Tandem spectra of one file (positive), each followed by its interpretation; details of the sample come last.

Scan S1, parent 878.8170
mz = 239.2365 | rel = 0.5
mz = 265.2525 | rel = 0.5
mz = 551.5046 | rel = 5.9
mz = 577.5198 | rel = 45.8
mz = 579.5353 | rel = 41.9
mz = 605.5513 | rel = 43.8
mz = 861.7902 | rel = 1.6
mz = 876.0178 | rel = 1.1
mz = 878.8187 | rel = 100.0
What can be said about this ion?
Level 3: TG 52:1 | C55H104O6 | [M+NH4]+. tR 644 s.
Assigned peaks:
551.5046 C35H67O4+
577.5198 C37H69O4+
579.5353 C37H71O4+
605.5513 C39H73O4+
878.8187 precursor

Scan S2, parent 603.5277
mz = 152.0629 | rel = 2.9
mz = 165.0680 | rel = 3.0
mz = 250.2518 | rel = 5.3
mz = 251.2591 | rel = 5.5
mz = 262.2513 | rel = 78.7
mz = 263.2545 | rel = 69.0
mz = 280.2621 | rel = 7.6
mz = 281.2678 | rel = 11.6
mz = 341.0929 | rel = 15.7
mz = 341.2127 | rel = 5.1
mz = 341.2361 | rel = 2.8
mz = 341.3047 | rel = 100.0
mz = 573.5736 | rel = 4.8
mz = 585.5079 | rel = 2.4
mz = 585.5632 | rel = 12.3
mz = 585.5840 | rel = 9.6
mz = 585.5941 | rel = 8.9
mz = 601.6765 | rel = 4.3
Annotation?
No annotation. tR 483 s.

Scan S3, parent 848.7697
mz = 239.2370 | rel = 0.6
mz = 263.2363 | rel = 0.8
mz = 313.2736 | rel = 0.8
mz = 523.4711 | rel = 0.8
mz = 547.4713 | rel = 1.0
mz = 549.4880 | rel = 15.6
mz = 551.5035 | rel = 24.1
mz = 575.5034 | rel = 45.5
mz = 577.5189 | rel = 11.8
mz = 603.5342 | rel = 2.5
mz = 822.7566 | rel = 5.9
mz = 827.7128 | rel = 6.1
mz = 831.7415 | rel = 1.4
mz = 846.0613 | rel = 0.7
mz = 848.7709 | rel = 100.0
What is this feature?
triacylglycerol; TG 50:2; C53H98O6; [M+NH4]+. tR 621 s.
Assigned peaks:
549.4880 C35H65O4+
551.5035 C35H67O4+
575.5034 C37H67O4+
577.5189 C37H69O4+
603.5342 C39H71O4+
822.7566 C51H100NO6+ (C2H2 lost)
848.7709 precursor

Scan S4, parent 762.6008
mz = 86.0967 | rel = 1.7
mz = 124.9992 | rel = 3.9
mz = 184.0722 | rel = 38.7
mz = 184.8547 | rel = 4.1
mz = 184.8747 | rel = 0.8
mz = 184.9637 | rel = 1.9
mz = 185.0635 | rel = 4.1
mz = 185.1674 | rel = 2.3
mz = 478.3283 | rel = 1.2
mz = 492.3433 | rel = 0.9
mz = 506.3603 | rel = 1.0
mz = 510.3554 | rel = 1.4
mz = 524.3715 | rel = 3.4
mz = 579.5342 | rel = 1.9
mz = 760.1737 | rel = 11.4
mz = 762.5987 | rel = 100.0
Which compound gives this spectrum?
phosphatidylcholine; PC 34:0; C42H84NO8P; [M+H]+. tR 423 s.
Assigned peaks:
86.0967 C5H12N+
124.9992 C2H6O4P+
184.0722 C5H15NO4P+
524.3715 C26H55NO7P+
579.5342 C37H71O4+ (C5H14NO4P lost)
762.5987 precursor

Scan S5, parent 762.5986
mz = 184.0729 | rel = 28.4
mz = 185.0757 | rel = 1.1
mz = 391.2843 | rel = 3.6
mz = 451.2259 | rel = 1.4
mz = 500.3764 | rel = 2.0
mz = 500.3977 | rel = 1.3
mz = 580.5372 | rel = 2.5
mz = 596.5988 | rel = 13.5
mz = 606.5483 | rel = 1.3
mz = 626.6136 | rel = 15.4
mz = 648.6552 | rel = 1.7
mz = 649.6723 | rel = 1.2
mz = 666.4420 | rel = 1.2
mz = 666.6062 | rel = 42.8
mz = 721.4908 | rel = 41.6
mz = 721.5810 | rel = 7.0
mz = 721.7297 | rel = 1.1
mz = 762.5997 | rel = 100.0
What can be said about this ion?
Lipid: PC 34:0 (C42H84NO8P, [M+H]+). tR 543 s.
Assigned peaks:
184.0729 C5H15NO4P+
391.2843 C24H39O4+
596.5988 C38H78NO3+ (C4H7O5P lost)
666.6062 C41H80NO5+ (CH5O3P lost)
762.5997 precursor

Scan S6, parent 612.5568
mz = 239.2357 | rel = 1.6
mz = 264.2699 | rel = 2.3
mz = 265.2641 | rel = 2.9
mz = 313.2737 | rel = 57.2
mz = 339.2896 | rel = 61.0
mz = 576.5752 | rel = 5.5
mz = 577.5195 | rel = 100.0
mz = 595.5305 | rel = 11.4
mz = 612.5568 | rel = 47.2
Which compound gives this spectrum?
Fragments are those of a diacylglycerol. Mass fits DG 16:0_18:1, C37H70O5, as [M+NH4]+. tR 476 s.
Assigned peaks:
313.2737 C19H37O3+
339.2896 C21H39O3+
577.5195 C37H69O4+ (H2O + NH3 lost)
595.5305 C37H71O5+ (NH3 lost)
612.5568 precursor

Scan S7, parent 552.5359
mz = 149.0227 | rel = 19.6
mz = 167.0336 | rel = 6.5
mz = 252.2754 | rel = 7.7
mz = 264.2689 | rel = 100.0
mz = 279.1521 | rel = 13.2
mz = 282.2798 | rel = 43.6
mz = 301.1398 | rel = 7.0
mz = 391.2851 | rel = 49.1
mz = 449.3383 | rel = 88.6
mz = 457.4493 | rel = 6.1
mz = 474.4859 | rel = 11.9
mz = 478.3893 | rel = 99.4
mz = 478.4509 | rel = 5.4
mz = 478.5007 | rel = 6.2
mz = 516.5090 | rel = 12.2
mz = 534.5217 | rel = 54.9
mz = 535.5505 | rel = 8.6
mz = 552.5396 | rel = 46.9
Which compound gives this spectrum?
ceramide; Cer 18:1;O2/17:0; C35H69NO3; [M+H]+. tR 467 s.
Assigned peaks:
264.2689 C18H34N+
282.2798 C18H36NO+
478.5007 C32H64NO+ (C3H6O2 lost)
534.5217 C35H68NO2+ (H2O lost)
552.5396 precursor

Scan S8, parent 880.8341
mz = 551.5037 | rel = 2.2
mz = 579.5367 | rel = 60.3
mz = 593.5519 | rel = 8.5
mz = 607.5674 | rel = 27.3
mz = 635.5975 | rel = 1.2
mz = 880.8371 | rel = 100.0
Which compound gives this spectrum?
Level 3: TG 52:0 | C55H106O6 | [M+NH4]+. tR 660 s.
Assigned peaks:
579.5367 C37H71O4+
593.5519 C38H73O4+
607.5674 C39H75O4+
880.8371 precursor

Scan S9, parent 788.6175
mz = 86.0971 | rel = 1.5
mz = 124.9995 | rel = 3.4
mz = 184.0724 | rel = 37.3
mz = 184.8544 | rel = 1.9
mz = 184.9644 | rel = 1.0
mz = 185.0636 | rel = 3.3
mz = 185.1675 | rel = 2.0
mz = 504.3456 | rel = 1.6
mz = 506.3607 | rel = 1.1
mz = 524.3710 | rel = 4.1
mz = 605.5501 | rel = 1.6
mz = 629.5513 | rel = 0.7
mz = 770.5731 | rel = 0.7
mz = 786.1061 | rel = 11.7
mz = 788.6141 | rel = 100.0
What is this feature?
PC 36:1, C44H86NO8P, [M+H]+; phosphatidylcholine by its class-specific fragments. tR 428 s.
Assigned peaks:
124.9995 C2H6O4P+
184.0724 C5H15NO4P+
504.3456 C26H51NO6P+
524.3710 C26H55NO7P+
605.5501 C39H73O4+ (C5H14NO4P lost)
788.6141 precursor

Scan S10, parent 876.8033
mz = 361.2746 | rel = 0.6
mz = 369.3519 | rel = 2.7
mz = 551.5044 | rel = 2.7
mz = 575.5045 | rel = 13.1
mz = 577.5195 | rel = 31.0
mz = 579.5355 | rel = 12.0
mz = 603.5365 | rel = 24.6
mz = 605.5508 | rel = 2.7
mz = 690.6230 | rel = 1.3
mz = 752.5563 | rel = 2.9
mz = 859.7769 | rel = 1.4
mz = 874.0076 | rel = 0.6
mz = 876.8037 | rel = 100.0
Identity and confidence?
[M+NH4]+ of TG 52:2, C55H102O6 (rule-based lipid annotation). tR 636 s.
Assigned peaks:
369.3519 C27H45+
551.5044 C35H67O4+
575.5045 C37H67O4+
577.5195 C37H69O4+
579.5355 C37H71O4+
603.5365 C39H71O4+
605.5508 C39H73O4+
859.7769 C55H103O6+ (NH3 lost)
876.8037 precursor

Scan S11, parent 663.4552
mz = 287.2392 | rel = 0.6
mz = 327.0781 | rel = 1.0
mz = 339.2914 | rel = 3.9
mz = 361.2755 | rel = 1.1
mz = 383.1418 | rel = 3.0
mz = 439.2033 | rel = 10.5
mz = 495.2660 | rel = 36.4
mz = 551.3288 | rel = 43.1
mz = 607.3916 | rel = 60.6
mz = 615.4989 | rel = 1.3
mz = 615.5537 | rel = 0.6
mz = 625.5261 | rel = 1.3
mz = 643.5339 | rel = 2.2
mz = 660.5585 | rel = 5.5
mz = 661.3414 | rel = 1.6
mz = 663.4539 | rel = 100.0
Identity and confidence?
Level 3: C42H63O4P | [M+H]+ | Tris(2,4-di-tert-butylphenyl)phosphate or isomer | CC(C)(C)c1ccc(OP(=O)(Oc2ccc(C(C)(C)C)cc2C(C)(C)C)Oc2ccc(C(C)(C)C)cc2C(C)(C)C)c(C(C)(C)C)c1. (Organic phosphoric acids and derivatives). tR 455 s.
Assigned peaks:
383.1418 C22H24O4P+
439.2033 C26H32O4P+
495.2660 C30H40O4P+ (C12H24 lost)
551.3288 C34H48O4P+ (C8H16 lost)
607.3916 C38H56O4P+ (C4H8 lost)
663.4539 precursor

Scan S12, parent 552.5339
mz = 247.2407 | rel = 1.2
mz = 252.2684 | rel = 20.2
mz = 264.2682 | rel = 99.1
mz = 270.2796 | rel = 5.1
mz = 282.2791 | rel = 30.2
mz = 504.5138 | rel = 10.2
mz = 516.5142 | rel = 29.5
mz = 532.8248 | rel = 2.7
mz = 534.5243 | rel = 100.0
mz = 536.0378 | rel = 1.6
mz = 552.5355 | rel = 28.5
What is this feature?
[M+H]+ of Cer 18:1;O2/17:0, C35H69NO3 (rule-based lipid annotation). tR 423 s.
Assigned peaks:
252.2684 C17H34N+
264.2682 C18H34N+
270.2796 C17H36NO+
282.2791 C18H36NO+
504.5138 C34H66NO+ (CH4O2 lost)
516.5142 C35H66NO+ (2 H2O lost)
534.5243 C35H68NO2+ (H2O lost)
552.5355 precursor

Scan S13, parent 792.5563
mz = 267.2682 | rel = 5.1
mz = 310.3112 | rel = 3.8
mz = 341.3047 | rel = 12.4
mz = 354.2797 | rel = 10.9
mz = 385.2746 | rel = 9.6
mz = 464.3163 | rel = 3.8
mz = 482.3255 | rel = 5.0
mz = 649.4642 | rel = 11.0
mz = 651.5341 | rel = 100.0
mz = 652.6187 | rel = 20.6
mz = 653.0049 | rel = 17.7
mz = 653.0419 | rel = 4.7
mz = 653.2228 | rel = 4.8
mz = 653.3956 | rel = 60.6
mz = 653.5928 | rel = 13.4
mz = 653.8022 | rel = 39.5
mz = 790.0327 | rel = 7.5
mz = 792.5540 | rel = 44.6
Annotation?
Level 3: PE 40:6 | C45H78NO8P | [M+H]+. tR 408 s.
Assigned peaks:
267.2682 C18H35O+
341.3047 C21H41O3+
354.2797 C24H36NO+
385.2746 C25H37O3+
651.5341 C43H71O4+ (C2H8NO4P lost)
792.5540 precursor

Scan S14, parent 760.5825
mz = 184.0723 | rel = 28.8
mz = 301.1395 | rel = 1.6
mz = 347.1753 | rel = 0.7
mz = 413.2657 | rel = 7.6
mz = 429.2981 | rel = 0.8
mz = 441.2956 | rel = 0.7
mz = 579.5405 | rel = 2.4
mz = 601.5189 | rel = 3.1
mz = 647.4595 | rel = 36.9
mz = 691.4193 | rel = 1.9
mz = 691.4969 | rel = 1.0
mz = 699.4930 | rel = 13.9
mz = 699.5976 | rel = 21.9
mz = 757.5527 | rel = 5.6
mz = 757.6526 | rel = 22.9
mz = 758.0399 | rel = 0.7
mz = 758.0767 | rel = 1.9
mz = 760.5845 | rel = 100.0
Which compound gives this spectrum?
[M+H]+ of PC 34:1, C42H82NO8P (rule-based lipid annotation). tR 540 s.
Assigned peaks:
184.0723 C5H15NO4P+
301.1395 C11H26O7P+
601.5189 C39H69O4+ (C3H14NO4P lost)
647.4595 C35H68O8P+ (C7H15N lost)
760.5845 precursor

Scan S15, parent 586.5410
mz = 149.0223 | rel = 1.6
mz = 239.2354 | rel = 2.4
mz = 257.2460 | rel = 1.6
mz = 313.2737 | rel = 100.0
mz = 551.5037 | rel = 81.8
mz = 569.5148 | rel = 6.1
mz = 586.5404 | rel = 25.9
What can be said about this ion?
[M+NH4]+ of DG 16:0_16:0, C35H68O5 (rule-based lipid annotation). tR 468 s.
Assigned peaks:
313.2737 C19H37O3+
551.5037 C35H67O4+ (H2O + NH3 lost)
569.5148 C35H69O5+ (NH3 lost)
586.5404 precursor

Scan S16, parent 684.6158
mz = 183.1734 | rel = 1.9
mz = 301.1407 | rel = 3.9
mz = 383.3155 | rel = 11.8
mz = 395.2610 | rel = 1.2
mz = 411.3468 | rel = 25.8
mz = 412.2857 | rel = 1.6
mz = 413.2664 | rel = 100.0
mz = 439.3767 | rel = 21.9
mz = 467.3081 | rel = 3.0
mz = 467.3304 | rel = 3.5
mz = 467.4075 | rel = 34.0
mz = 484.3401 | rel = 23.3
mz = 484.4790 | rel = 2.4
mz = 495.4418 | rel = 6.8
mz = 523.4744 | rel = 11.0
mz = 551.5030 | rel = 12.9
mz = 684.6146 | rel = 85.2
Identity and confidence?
Lipid: TG 38:0 (C41H78O6, [M+NH4]+). tR 546 s.
Assigned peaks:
383.3155 C23H43O4+
411.3468 C25H47O4+
439.3767 C27H51O4+
467.4075 C29H55O4+
495.4418 C31H59O4+ (C10H23NO2 lost)
523.4744 C33H63O4+ (C8H19NO2 lost)
551.5030 C35H67O4+ (C6H15NO2 lost)
684.6146 precursor

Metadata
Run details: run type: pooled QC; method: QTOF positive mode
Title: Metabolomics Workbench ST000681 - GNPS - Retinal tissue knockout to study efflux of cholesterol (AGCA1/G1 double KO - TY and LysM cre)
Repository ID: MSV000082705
